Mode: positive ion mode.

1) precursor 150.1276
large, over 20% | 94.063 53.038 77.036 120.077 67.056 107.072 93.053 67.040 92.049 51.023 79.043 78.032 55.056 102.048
The ion is C10H16N+. Likely class: Pyridines and derivatives. Retention 110 s.
Annotated peaks: 94.063: C6H8N+ (loss of C4H8); 92.049: C6H6N+ (loss of C4H10); 78.032: C5H4N+ (loss of C5H12); 55.056: C4H7+ (loss of C6H9N); 53.038: C4H5+ (loss of C6H11N); 51.023: C4H3+ (loss of C6H13N)

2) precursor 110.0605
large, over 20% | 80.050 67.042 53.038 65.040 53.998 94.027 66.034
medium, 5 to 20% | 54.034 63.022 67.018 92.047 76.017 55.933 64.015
C6H8NO+; most likely C6H7NO as [M+H]+. No structure assigned. Likely class: Pyridines and derivatives. Retention 24 s.
Annotated peaks: 94.027: C5H4NO+ (loss of CH4); 80.050: C5H6N+ (loss of CH2O); 67.018: C4H3O+ (loss of C2H5N); 66.034: C4H4N+ (loss of C2H4O); 65.040: C5H5+ (loss of CH3NO); 63.022: C5H3+ (loss of CH5NO); 54.034: C3H4N+ (loss of C3H4O); 53.998: C2NO+ (loss of C4H8); 53.038: C4H5+ (loss of C2H3NO)
Candidates for C6H7NO [M+H]+, with the chance of each: 6-Methyl-3-hydroxypyridine, Cc1ccc(O)cn1 (35%); none of these (65%)

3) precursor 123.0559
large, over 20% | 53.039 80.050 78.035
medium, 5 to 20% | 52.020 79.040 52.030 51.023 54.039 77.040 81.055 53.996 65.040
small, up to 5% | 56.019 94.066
Level 3: C6H6N2O | [M+H]+ | Nicotinamide or isomer | NC(=O)c1cccnc1. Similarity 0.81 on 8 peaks. Retention 27 s.
Annotated peaks: 80.050: C5H6N+ (loss of HNCO); 78.035: C5H4N+ (loss of CH3NO); 53.039: C4H5+ (loss of C2H2N2O); 51.023: C4H3+ (loss of C2H4N2O)

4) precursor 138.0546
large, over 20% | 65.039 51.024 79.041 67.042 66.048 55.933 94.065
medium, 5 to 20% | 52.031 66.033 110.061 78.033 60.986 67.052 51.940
The ion is C7H8NO2+. Retention 16 s.
Annotated peaks: 110.061: C6H8NO+ (loss of CO); 94.065: C6H8N+ (loss of CO2); 78.033: C5H4N+ (loss of C2H4O2); 66.033: C4H4N+ (loss of C3H4O2); 65.039: C5H5+ (loss of C2H3NO2); 51.024: C4H3+ (loss of C3H5NO2)

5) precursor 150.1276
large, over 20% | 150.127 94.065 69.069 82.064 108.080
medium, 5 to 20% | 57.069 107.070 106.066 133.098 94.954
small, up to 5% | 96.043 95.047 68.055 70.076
The ion is C10H16N+. Retention 110 s.
Annotated peaks: 150.127: C10H16N+ (precursor); 108.080: C7H10N+ (loss of C3H6); 106.066: C7H8N+ (loss of C3H8); 94.065: C6H8N+ (loss of C4H8); 82.064: C5H8N+ (loss of C5H8); 69.069: C5H9+ (loss of C5H7N); 57.069: C4H9+ (loss of C6H7N)

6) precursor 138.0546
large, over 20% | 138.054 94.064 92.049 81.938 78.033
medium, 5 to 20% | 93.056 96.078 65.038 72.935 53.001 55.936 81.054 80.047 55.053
The ion is C7H8NO2+. Retention 16 s.
Annotated peaks: 138.054: C7H8NO2+ (precursor); 94.064: C6H8N+ (loss of CO2); 92.049: C6H6N+ (loss of CH2O2); 78.033: C5H4N+ (loss of C2H4O2); 65.038: C5H5+ (loss of C2H3NO2); 55.053: C4H7+ (loss of C3HNO2); 53.001: C3HO+ (loss of C4H7NO)

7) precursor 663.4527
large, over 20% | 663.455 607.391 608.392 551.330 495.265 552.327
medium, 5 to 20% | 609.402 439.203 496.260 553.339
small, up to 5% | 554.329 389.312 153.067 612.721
Level 3: C42H63O4P | [M+H]+ | Tris(2,4-di-tert-butylphenyl)phosphate or isomer | CC(C)(C)c1ccc(OP(=O)(Oc2ccc(C(C)(C)C)cc2C(C)(C)C)Oc2ccc(C(C)(C)C)cc2C(C)(C)C)c(C(C)(C)C)c1. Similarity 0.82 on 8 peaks. Retention 228 s.
Annotated peaks: 663.455: C42H64O4P+ (precursor); 609.402: C38H58O4P+ (loss of C4H6); 607.391: C38H56O4P+ (loss of C4H8); 553.339: C34H50O4P+ (loss of C8H14); 551.330: C34H48O4P+ (loss of C8H16); 495.265: C30H40O4P+ (loss of C12H24); 439.203: C26H32O4P+

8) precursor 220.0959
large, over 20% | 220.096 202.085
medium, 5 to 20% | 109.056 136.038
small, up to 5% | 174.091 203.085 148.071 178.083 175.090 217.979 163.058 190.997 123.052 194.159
The ion is C12H14NO3+. Retention 26 s.
Annotated peaks: 220.096: C12H14NO3+ (precursor); 202.085: C12H12NO2+ (loss of H2O); 174.091: C11H12NO+ (loss of CH2O2); 136.038: C7H6NO2+ (loss of C5H8O)

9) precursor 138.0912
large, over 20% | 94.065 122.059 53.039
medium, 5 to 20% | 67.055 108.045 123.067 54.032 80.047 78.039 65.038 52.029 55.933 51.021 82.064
C8H12NO+; most likely C8H11NO as [M+H]+. No structure assigned. Retention 38 s.
Annotated peaks: 122.059: C7H8NO+ (loss of CH4); 108.045: C6H6NO+ (loss of C2H6); 94.065: C6H8N+ (loss of C2H4O); 82.064: C5H8N+ (loss of C3H4O); 67.055: C5H7+ (loss of C3H5NO); 65.038: C5H5+ (loss of C3H7NO); 54.032: C3H4N+ (loss of C5H8O); 53.039: C4H5+ (loss of C4H7NO)

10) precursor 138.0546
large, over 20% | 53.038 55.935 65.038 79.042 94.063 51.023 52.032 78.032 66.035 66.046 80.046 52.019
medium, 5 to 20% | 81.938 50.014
The ion is C7H8NO2+. Likely class: Pyridines and derivatives. Retention 11 s.
Annotated peaks: 78.032: C5H4N+ (loss of C2H4O2); 66.035: C4H4N+ (loss of C3H4O2); 65.038: C5H5+ (loss of C2H3NO2); 53.038: C4H5+ (loss of C3H3NO2); 52.019: C3H2N+ (loss of C4H6O2); 51.023: C4H3+ (loss of C3H5NO2)

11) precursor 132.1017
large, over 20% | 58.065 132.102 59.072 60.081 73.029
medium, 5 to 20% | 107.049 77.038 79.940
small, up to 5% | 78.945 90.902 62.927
The ion is C6H14NO2+. Likely class: Organonitrogen compounds. Retention 270 s.
Annotated peaks: 132.102: C6H14NO2+ (precursor); 73.029: C3H5O2+ (loss of C3H9N); 60.081: C3H10N+ (loss of C3H4O2); 58.065: C3H8N+ (loss of C3H6O2)
Candidates for C6H13NO2 [M+H]+, with the chance of each: Beta-alanine betaine, C[N+](C)(C)CCC(=O)[O-] (53%); none of these (47%)

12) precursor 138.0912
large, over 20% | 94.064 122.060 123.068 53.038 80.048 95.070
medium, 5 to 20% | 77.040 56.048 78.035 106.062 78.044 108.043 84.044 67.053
C8H12NO+; most likely C8H11NO as [M+H]+. No structure assigned. Likely class: Pyridines and derivatives. Retention 36 s.
Annotated peaks: 122.060: C7H8NO+ (loss of CH4); 108.043: C6H6NO+ (loss of C2H6); 94.064: C6H8N+ (loss of C2H4O); 84.044: C4H6NO+ (loss of C4H6); 80.048: C5H6N+ (loss of C3H6O); 78.035: C5H4N+ (loss of C3H8O); 77.040: C6H5+ (loss of C2H7NO); 67.053: C5H7+ (loss of C3H5NO); 56.048: C3H6N+ (loss of C5H6O); 53.038: C4H5+ (loss of C4H7NO)

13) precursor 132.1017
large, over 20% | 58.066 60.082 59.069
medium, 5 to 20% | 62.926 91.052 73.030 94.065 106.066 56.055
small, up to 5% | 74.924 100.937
The ion is C6H14NO2+. Retention 239 s.
Annotated peaks: 73.030: C3H5O2+ (loss of C3H9N); 60.082: C3H10N+ (loss of C3H4O2); 58.066: C3H8N+ (loss of C3H6O2)
Candidates for C6H13NO2 [M+H]+, with the chance of each: Beta-alanine betaine, C[N+](C)(C)CCC(=O)[O-] (51%); none of these (49%)

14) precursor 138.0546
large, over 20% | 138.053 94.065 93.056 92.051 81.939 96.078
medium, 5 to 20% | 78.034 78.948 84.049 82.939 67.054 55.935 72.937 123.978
The ion is C7H8NO2+. Retention 14 s.
Annotated peaks: 138.053: C7H8NO2+ (precursor); 94.065: C6H8N+ (loss of CO2); 92.051: C6H6N+ (loss of CH2O2); 78.034: C5H4N+ (loss of C2H4O2); 67.054: C5H7+ (loss of C2HNO2)

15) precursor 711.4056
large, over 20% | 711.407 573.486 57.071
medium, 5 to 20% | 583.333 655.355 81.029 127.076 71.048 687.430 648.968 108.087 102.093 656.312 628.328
No confident match or formula. Retention 163 s.

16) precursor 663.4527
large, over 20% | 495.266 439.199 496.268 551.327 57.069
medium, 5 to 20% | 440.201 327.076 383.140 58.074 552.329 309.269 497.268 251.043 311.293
[M+H]+ of C42H63O4P. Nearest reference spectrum Tris(2,4-di-tert-butylphenyl)phosphate, CC(C)(C)c1ccc(OP(=O)(Oc2ccc(C(C)(C)C)cc2C(C)(C)C)Oc2ccc(C(C)(C)C)cc2C(C)(C)C)c(C(C)(C)C)c1; the fit is partial, so an isomer is as likely. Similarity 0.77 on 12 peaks. Retention 235 s.
Annotated peaks: 551.327: C34H48O4P+ (loss of C8H16); 495.266: C30H40O4P+ (loss of C12H24); 383.140: C22H24O4P+

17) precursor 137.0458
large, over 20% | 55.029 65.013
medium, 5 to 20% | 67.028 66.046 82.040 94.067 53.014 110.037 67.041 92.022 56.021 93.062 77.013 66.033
C5H4N4O, [M+H]+: Hypoxanthine or an isomer (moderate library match). O=c1[nH]cnc2[nH]cnc12. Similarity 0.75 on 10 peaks. Retention 27 s.
Annotated peaks: 82.040: C3H4N3+ (loss of C2HNO); 77.013: C4HN2+ (loss of CH4N2O); 67.028: C3H3N2+ (loss of C2H2N2O); 65.013: C3HN2+ (loss of C2H4N2O); 55.029: C2H3N2+ (loss of C3H2N2O); 53.014: C2HN2+ (loss of C3H4N2O)

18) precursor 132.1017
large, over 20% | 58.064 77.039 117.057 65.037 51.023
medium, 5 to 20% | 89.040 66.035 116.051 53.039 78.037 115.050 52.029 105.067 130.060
The ion is C6H14NO2+. Retention 96 s.
Annotated peaks: 66.035: C4H4N+ (loss of C2H10O2); 65.037: C5H5+ (loss of CH9NO2); 58.064: C3H8N+ (loss of C3H6O2); 53.039: C4H5+ (loss of C2H9NO2); 51.023: C4H3+ (loss of C2H11NO2)

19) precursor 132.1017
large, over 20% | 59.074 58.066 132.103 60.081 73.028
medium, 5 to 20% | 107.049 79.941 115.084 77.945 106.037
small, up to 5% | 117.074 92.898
The ion is C6H14NO2+. Likely class: Organonitrogen compounds. Retention 262 s.
Annotated peaks: 132.103: C6H14NO2+ (precursor); 73.028: C3H5O2+ (loss of C3H9N); 60.081: C3H10N+ (loss of C3H4O2); 58.066: C3H8N+ (loss of C3H6O2)
Candidates for C6H13NO2 [M+H]+, with the chance of each: Beta-alanine betaine, C[N+](C)(C)CCC(=O)[O-] (52%); none of these (48%)

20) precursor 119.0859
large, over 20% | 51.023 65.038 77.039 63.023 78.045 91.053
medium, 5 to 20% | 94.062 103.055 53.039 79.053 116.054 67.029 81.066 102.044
The ion is C9H11+. Retention 128 s.
Annotated peaks: 103.055: C8H7+ (loss of CH4); 91.053: C7H7+ (loss of C2H4); 79.053: C6H7+ (loss of C3H4); 77.039: C6H5+ (loss of C3H6); 65.038: C5H5+ (loss of C4H6); 63.023: C5H3+ (loss of C4H8); 53.039: C4H5+ (loss of C5H6); 51.023: C4H3+ (loss of C5H8)

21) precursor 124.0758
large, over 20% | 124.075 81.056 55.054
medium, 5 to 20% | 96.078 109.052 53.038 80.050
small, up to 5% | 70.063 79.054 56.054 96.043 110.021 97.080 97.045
The ion is C7H10NO+. Retention 28 s.
Annotated peaks: 124.075: C7H10NO+ (precursor); 96.043: C5H6NO+ (loss of C2H4); 80.050: C5H6N+ (loss of C2H4O); 79.054: C6H7+ (loss of CH3NO); 55.054: C4H7+ (loss of C3H3NO); 53.038: C4H5+ (loss of C3H5NO)

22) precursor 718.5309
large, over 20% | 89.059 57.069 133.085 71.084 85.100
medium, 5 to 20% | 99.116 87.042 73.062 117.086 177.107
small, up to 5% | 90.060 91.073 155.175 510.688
C35H76NO13+; most likely C35H72O13 as [M+NH4]+. No structure assigned. Retention 144 s.
Annotated peaks: 133.085: C6H13O3+; 99.116: C7H15+; 89.059: C4H9O2+; 87.042: C4H7O2+; 85.100: C6H13+; 71.084: C5H11+; 57.069: C4H9+
Candidates for C35H72O13 [M+NH4]+, with the chance of each: CCCCCCCCCCCOCCOCCOCCOCCOCCOCCOCCOCCOCCOCCOCCOCCO (48%); none of these (52%)

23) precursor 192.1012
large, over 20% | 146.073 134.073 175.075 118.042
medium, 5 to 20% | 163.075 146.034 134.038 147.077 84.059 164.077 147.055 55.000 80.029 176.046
The ion is C11H14NO2+. Retention 83 s.
Annotated peaks: 175.075: C11H11O2+ (loss of NH3); 163.075: C10H11O2+ (loss of CH3N)

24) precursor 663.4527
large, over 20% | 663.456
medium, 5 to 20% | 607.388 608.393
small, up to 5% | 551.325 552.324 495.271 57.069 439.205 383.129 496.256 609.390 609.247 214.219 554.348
Level 3: C42H63O4P | [M+H]+ | Tris(2,4-di-tert-butylphenyl)phosphate or isomer | CC(C)(C)c1ccc(OP(=O)(Oc2ccc(C(C)(C)C)cc2C(C)(C)C)Oc2ccc(C(C)(C)C)cc2C(C)(C)C)c(C(C)(C)C)c1. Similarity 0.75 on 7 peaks. Retention 225 s.
Annotated peaks: 663.456: C42H64O4P+ (precursor); 607.388: C38H56O4P+ (loss of C4H8); 551.325: C34H48O4P+ (loss of C8H16); 439.205: C26H32O4P+

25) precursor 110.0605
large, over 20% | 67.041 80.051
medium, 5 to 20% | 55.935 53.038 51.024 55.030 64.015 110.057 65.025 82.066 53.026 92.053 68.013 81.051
C6H8NO+; most likely C6H7NO as [M+H]+. No structure assigned. Retention 26 s.
Annotated peaks: 82.066: C5H8N+ (loss of CO); 68.013: C3H2NO+ (loss of C3H6); 53.038: C4H5+ (loss of C2H3NO); 51.024: C4H3+ (loss of C2H5NO)
Candidates for C6H7NO [M+H]+, with the chance of each: Cn1cccc1C=O (20%); 5-Methyl-1H-pyrrole-2-carbaldehyde, Cc1ccc(C=O)[nH]1 (11%); 4-methyl-1H-pyrrole-2-carbaldehyde, Cc1c[nH]c(C=O)c1 (10%); 4-methyl-1H-pyrrole-3-carbaldehyde, Cc1c[nH]cc1C=O (7%); none of these (52%)

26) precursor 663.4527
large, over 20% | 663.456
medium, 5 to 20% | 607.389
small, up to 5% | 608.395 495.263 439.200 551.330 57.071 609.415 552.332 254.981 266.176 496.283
Tentative: Tris(2,4-di-tert-butylphenyl)phosphate (C42H63O4P, [M+H]+), CC(C)(C)c1ccc(OP(=O)(Oc2ccc(C(C)(C)C)cc2C(C)(C)C)Oc2ccc(C(C)(C)C)cc2C(C)(C)C)c(C(C)(C)C)c1, or a close isomer. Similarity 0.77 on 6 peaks. Retention 227 s.
Annotated peaks: 663.456: C42H64O4P+ (precursor); 607.389: C38H56O4P+ (loss of C4H8); 551.330: C34H48O4P+ (loss of C8H16); 495.263: C30H40O4P+ (loss of C12H24); 439.200: C26H32O4P+

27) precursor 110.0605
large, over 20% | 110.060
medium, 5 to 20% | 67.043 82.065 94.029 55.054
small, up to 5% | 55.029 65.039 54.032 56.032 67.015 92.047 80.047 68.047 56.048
C6H8NO+; most likely C6H7NO as [M+H]+. No structure assigned. Retention 26 s.
Annotated peaks: 110.060: C6H8NO+ (precursor); 94.029: C5H4NO+ (loss of CH4); 82.065: C5H8N+ (loss of CO); 65.039: C5H5+ (loss of CH3NO); 55.054: C4H7+ (loss of C2HNO); 54.032: C3H4N+ (loss of C3H4O)
Candidates for C6H7NO [M+H]+, with the chance of each: 6-Methyl-3-hydroxypyridine, Cc1ccc(O)cn1 (35%); 3-Hydroxy-2-methylpyridine, Cc1ncccc1O (5%); none of these (60%)

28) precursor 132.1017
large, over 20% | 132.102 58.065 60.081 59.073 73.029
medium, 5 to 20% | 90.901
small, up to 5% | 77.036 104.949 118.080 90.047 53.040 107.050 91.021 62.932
The ion is C6H14NO2+. Retention 244 s.
Annotated peaks: 132.102: C6H14NO2+ (precursor); 73.029: C3H5O2+ (loss of C3H9N); 60.081: C3H10N+ (loss of C3H4O2); 58.065: C3H8N+ (loss of C3H6O2)
Candidates for C6H13NO2 [M+H]+, with the chance of each: Beta-alanine betaine, C[N+](C)(C)CCC(=O)[O-] (52%); none of these (48%)

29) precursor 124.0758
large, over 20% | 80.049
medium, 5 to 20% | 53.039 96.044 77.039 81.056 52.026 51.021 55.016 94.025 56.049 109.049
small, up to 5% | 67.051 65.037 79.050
C7H10NO+; most likely C7H9NO as [M+H]+. No structure assigned. Retention 40 s.
Annotated peaks: 96.044: C5H6NO+ (loss of C2H4); 80.049: C5H6N+ (loss of C2H4O); 77.039: C6H5+ (loss of CH5NO); 65.037: C5H5+ (loss of C2H5NO); 56.049: C3H6N+ (loss of C4H4O); 53.039: C4H5+ (loss of C3H5NO)
Candidates for C7H9NO [M+H]+, with the chance of each: 3,5-dimethyl-3H-pyridin-4-one, CC1=CN=CC(C)C1=O (18%); 2,3-dimethyl-3H-pyridin-4-one, CC1=NC=CC(=O)C1C (13%); 2,4-dimethyl-2H-pyridin-3-one, CC1=CC=NC(C)C1=O (12%); none of these (57%)

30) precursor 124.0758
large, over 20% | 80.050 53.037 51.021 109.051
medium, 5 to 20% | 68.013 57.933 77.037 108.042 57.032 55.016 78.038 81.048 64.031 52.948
C7H10NO+; most likely C7H9NO as [M+H]+. No structure assigned. Retention 30 s.
Annotated peaks: 80.050: C5H6N+ (loss of C2H4O); 77.037: C6H5+ (loss of CH5NO); 68.013: C3H2NO+ (loss of C4H8); 57.032: C3H5O+ (loss of C4H5N); 55.016: C3H3O+ (loss of C4H7N); 53.037: C4H5+ (loss of C3H5NO)
Candidates for C7H9NO [M+H]+, with the chance of each: 4-Methoxyaniline, COc1ccc(N)cc1 (25%); 5-Amino-2-methylphenol, Cc1ccc(N)cc1O (15%); 4-amino-2-methylphenol, Cc1cc(N)ccc1O (6%); none of these (54%)

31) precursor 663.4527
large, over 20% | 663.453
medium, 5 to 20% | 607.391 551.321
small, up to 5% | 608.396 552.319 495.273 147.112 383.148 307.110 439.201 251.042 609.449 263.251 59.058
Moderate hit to Tris(2,4-di-tert-butylphenyl)phosphate, CC(C)(C)c1ccc(OP(=O)(Oc2ccc(C(C)(C)C)cc2C(C)(C)C)Oc2ccc(C(C)(C)C)cc2C(C)(C)C)c(C(C)(C)C)c1; C42H63O4P as [M+H]+. The formula is firmer than the structure. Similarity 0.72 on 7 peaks. Retention 233 s.
Annotated peaks: 663.453: C42H64O4P+ (precursor); 607.391: C38H56O4P+ (loss of C4H8); 439.201: C26H32O4P+

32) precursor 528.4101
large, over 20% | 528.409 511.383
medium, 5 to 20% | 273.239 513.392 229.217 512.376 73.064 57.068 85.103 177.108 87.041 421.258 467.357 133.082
The ion is C26H58NO9+. Retention 141 s.
Annotated peaks: 528.409: C26H58NO9+ (precursor); 512.376: C25H54NO9+ (loss of CH4); 511.383: C26H55O9+ (loss of NH3); 467.357: C24H51O8+ (loss of C2H7NO); 273.239: C16H33O3+; 229.217: C14H29O2+; 73.064: C4H9O+; 57.068: C4H9+

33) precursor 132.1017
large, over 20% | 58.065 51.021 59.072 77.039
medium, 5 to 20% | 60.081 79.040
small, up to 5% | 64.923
The ion is C6H14NO2+. Likely class: Organonitrogen compounds. Retention 20 s.
Annotated peaks: 60.081: C3H10N+ (loss of C3H4O2); 58.065: C3H8N+ (loss of C3H6O2)
Candidates for C6H13NO2 [M+H]+, with the chance of each: Beta-alanine betaine, C[N+](C)(C)CCC(=O)[O-] (41%); none of these (59%)

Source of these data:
Species: Antarctic bacteria
Mass spectrometer: Agilent QTOF
Preparation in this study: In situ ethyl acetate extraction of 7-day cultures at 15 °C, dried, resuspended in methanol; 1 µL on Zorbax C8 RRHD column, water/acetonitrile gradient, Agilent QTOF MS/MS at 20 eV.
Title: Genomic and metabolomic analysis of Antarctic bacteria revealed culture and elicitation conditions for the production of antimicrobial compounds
